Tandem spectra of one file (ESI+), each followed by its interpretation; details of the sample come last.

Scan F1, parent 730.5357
86.099;6 125.000;8[C2H6O4P+] 184.074;100[C5H15NO4P+] 185.078;5
337.265;3 478.323;5 730.539;21[precursor]
Call: phosphatidylcholine; PC 32:2; C40H76NO8P; [M+H]+. Only the total of carbons and double bonds is known. Observed at 597 s.

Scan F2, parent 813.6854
125.001;11[C2H6O4P+] 184.074;100[C5H15NO4P+] 185.075;8 811.660;7
813.681;10[precursor]
Call: Fragments are those of a sphingomyelin. Mass fits SM 42:2;O2, C47H93N2O6P, as [M+H]+. Observed at 568 s.

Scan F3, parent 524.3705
82.948;4 104.108;27[C5H14NO+] 125.003;10 136.935;4
137.095;7 155.031;4 166.065;4[C12H8N+] 181.080;4
184.073;70[C9H12O4+•] 203.021;4 277.971;5 291.166;5
384.963;4 398.778;6 413.281;4 435.768;4
446.675;5 478.306;5 498.488;5 506.366;8[C26H53NO6P+ (loss of H2O)]
521.320;5 524.374;100[precursor]
Call: lysophosphatidylcholine; LPC 18:0; C26H54NO7P; [M+H]+. Observed at 550 s.

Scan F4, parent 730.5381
86.099;6 125.002;8 166.064;5[C5H13NO3P+] 184.074;100[C5H15NO4P+]
185.079;4 257.050;3 264.272;5 290.103;4
550.224;3 730.545;13[precursor]
Call: phosphatidylcholine; PC 32:2; C40H76NO8P; [M+H]+. Observed at 561 s.

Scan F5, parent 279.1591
81.071;6[C6H9+] 121.029;13[C7H5O2+] 147.963;6 149.024;100[C8H5O3+]
150.023;21 151.809;4 161.021;7 167.033;7
193.087;7[C11H13O3+ (loss of C5H10O)] 203.138;7 223.101;5 231.948;8
275.166;5 279.159;4[precursor]
Call: Ion C16H23O4+, likely [M+H]+ of C16H22O4; structure open. Observed at 535 s.
Chance of each structure for C16H22O4 [M+H]+: Diisobutyl phthalate, CC(C)COC(=O)c1ccccc1C(=O)OCC(C)C 0.16; di-sec-butyl phthalate, CCC(C)OC(=O)c1ccccc1C(=O)OC(C)CC 0.05; Dibutyl phthalate, CCCCOC(=O)c1ccccc1C(=O)OCCCC 0.05; something else 0.74

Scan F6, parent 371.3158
101.061;36[C5H9O2+] 111.047;8 113.142;10 129.056;100[C6H9O3+]
134.926;9 147.066;20[C6H11O4+] 157.067;12 192.002;7
210.896;12 236.957;11 241.187;23 256.827;6
256.958;9 267.123;11 295.198;8 301.848;12
318.944;8 327.983;14 330.935;10 331.213;14
342.916;12 359.240;8
Call: Ion formula C22H43O4+; adduct and structure open. Observed at 20 s.

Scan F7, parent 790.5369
125.000;3 184.075;100[C5H15NO4P+] 185.077;9 186.078;4
649.521;7 650.515;5 786.601;13 787.612;11
788.622;12 790.540;6[precursor]
Call: Ion formula C45H77NO8P+; adduct and structure open. Observed at 542 s.

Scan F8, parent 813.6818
86.098;7 125.003;5 184.075;100[C5H15NO4P+] 185.075;14
186.079;6 426.318;4 552.505;4 630.549;4
809.604;5 813.683;14[precursor]
Call: Lipid: SM 42:2;O2 (C47H93N2O6P, [M+H]+). Observed at 537 s.

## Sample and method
Acquired on: maXis 4G
Study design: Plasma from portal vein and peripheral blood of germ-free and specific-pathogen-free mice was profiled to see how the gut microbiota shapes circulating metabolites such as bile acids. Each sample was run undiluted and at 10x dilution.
Run type: blank
Dataset: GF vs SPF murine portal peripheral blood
